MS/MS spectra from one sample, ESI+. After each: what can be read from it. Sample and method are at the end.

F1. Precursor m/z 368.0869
strong (>30%): 368.0876 [precursor] 152.0707 184.0427
medium (5-30%): 122.0600 92.0492 [C6H6N+] 335.1077 [C16H15F2N3O3+•]
weak (<5%): 140.0708 185.0522 [C8H7F2N2O+ (*c1nc2cc(OC(F)F)ccc2[nH]1)]
-> Putatively Pantoprazole sulfide (C16H15F2N3O3S, [M+H]+): COc1ccnc(CSc2nc3cc(OC(F)F)ccc3[nH]2)c1OC. RT = 2.6 min

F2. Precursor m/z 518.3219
strong (>30%): 184.0731 [C5H15NO4P+] 104.1067 [C5H14NO+]
medium (5-30%): 518.3239 [precursor] 500.3135 [C26H47NO6P+ loss of H2O]
-> LPC 18:3, C26H48NO7P, [M+H]+; lysophosphatidylcholine by its class-specific fragments. RT = 6.0 min

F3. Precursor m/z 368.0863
strong (>30%): 368.0869 [precursor] 152.0705 [C8H10NO2+ (*Cc1nccc(OC)c1OC)] 184.0424 [C8H10NO2S+ (*SCc1nccc(OC)c1OC)]
medium (5-30%): 122.0598 [C7H8NO+] 92.0491 [C6H6N+] 335.1070 [C16H15F2N3O3+•] 140.0706
weak (<5%): 185.0519 [C8H7F2N2O+ (*c1nc2cc(OC(F)F)ccc2[nH]1)]
-> [M+H]+ of Pantoprazole sulfide (C16H15F2N3O3S); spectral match. COc1ccnc(CSc2nc3cc(OC(F)F)ccc3[nH]2)c1OC. RT = 3.2 min

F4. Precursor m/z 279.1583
strong (>30%): 149.0232 [C8H5O3+] 223.0752 251.0704
medium (5-30%): 195.0803 [C14H11O+ loss of C2H12O3] 233.0592 165.0732 167.0854 [C13H11+]
-> C16H23O4+; most likely C16H22O4 as [M+H]+. No structure assigned. Likely class: Benzene and substituted derivatives. (p = 0.99). RT = 4.7 min.
Possible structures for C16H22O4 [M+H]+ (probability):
30% Dibutyl phthalate, CCCCOC(=O)c1ccccc1C(=O)OCCCC
5% Diisobutyl phthalate, CC(C)COC(=O)c1ccccc1C(=O)OCC(C)C
5% Di-tert-butyl phthalate, CC(C)(C)OC(=O)c1ccccc1C(=O)OC(C)(C)C
5% MEHP, CCCCC(CC)COC(=O)c1ccccc1C(=O)O
4% di-sec-butyl phthalate, CCC(C)OC(=O)c1ccccc1C(=O)OC(C)CC
51% not listed

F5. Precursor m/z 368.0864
strong (>30%): 368.0870 [precursor] 152.0705 [C8H10NO2+ (*Cc1nccc(OC)c1OC)] 184.0425 [C8H10NO2S+ (*SCc1nccc(OC)c1OC)]
medium (5-30%): 122.0599 [C7H8NO+] 92.0491 [C6H6N+] 335.1073 [C16H15F2N3O3+•]
weak (<5%): 185.0521 [C8H7F2N2O+ (*c1nc2cc(OC(F)F)ccc2[nH]1)] 140.0707
-> Putatively Pantoprazole sulfide (C16H15F2N3O3S, [M+H]+): COc1ccnc(CSc2nc3cc(OC(F)F)ccc3[nH]2)c1OC. RT = 3.8 min

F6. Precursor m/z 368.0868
strong (>30%): 368.0874 [precursor] 152.0706 184.0427
medium (5-30%): 122.0600 [C7H8NO+] 92.0492 [C6H6N+] 335.1077 [C16H15F2N3O3+•]
weak (<5%): 185.0521 [C8H7F2N2O+ (*c1nc2cc(OC(F)F)ccc2[nH]1)] 140.0707 334.0997 [C16H14F2N3O3+ loss of H2S]
-> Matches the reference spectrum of Pantoprazole sulfide. Formula C16H15F2N3O3S, ion [M+H]+, structure COc1ccnc(CSc2nc3cc(OC(F)F)ccc3[nH]2)c1OC. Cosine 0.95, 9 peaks. RT = 2.9 min

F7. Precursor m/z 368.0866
strong (>30%): 368.0869 [precursor] 152.0705 [C8H10NO2+ (*Cc1nccc(OC)c1OC)] 184.0424 [C8H10NO2S+ (*SCc1nccc(OC)c1OC)]
medium (5-30%): 122.0599 [C7H8NO+] 92.0491 [C6H6N+] 335.1071 [C16H15F2N3O3+•] 140.0706
weak (<5%): 185.0518 [C8H7F2N2O+ (*c1nc2cc(OC(F)F)ccc2[nH]1)]
-> Neutral formula C16H15F2N3O3S ([M+H]+); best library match Pantoprazole sulfide, SMILES n1c(SCc2nccc(OC)c2OC)[nH]c2ccc(OC(F)F)cc12. RT = 3.4 min

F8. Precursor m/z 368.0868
strong (>30%): 368.0873 [precursor] 152.0706 184.0426
medium (5-30%): 122.0600 [C7H8NO+] 92.0492 [C6H6N+] 335.1074
weak (<5%): 140.0706 185.0522 [C8H7F2N2O+ (*c1nc2cc(OC(F)F)ccc2[nH]1)]
-> Level 2: Pantoprazole sulfide | C16H15F2N3O3S | [M+H]+ | FC(F)Oc1ccc2[nH]c(SCc3nccc(OC)c3OC)nc2c1. RT = 2.7 min

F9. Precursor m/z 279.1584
strong (>30%): 149.0231 [C8H5O3+]
medium (5-30%): 165.9774
-> C16H23O4+; most likely C16H22O4 as [M+H]+. No structure assigned. Likely class: Benzene and substituted derivatives. (p = 0.95). RT = 4.0 min.
Possible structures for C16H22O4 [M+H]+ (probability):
30% Dibutyl phthalate, CCCCOC(=O)c1ccccc1C(=O)OCCCC
7% Diisobutyl phthalate, CC(C)COC(=O)c1ccccc1C(=O)OCC(C)C
5% Octyl hydrogen phthalate, CCCCCCCCOC(=O)c1ccccc1C(=O)O
58% not listed

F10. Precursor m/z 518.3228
strong (>30%): 184.0731 [C5H15NO4P+] 104.1067 [C5H14NO+]
medium (5-30%): 518.3239 [precursor] 500.3133 [C26H47NO6P+ loss of H2O]
-> LPC 18:3, C26H48NO7P, [M+H]+; lysophosphatidylcholine by its class-specific fragments. RT = 6.2 min

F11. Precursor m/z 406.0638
strong (>30%): 253.9931 [C8H5F2N2NaO2S+•] 222.0195 192.0631 406.0639 [precursor]
medium (5-30%): 388.0533 [C16H13F2N3NaO3S+ loss of H2O] 238.0784 368.0474 175.0602 [C8H10NNaO2+•] 168.0766 190.0474 223.0269 146.0576 [C7H9NNaO+]
weak (<5%): 320.0462
-> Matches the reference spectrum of Pantoprazole. Formula C16H15F2N3O4S, ion [M+Na]+, structure COc1ccnc(CS(=O)c2nc3ccc(OC(F)F)cc3[nH]2)c1OC. Class: Benzimidazoles. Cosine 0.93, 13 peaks. RT = 2.8 min

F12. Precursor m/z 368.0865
strong (>30%): 368.0870 [precursor] 152.0705 [C8H10NO2+ (*Cc1nccc(OC)c1OC)] 184.0425 [C8H10NO2S+ (*SCc1nccc(OC)c1OC)]
medium (5-30%): 122.0599 [C7H8NO+] 92.0491 [C6H6N+] 335.1074 [C16H15F2N3O3+•]
weak (<5%): 185.0520 [C8H7F2N2O+ (*c1nc2cc(OC(F)F)ccc2[nH]1)] 140.0706
-> [M+H]+, C16H15F2N3O3S, COc1ccnc(CSc2nc3cc(OC(F)F)ccc3[nH]2)c1OC, Pantoprazole sulfide [level 2]. RT = 3.6 min

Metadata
Sample origin: Homo sapiens
Instrument: LTQ Velos ETD
Preparation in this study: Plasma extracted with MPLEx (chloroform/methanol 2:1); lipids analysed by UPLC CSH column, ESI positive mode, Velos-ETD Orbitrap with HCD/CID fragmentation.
Material: blood plasma
Method: LC-MS/MS lipidomics, positive mode
Clinical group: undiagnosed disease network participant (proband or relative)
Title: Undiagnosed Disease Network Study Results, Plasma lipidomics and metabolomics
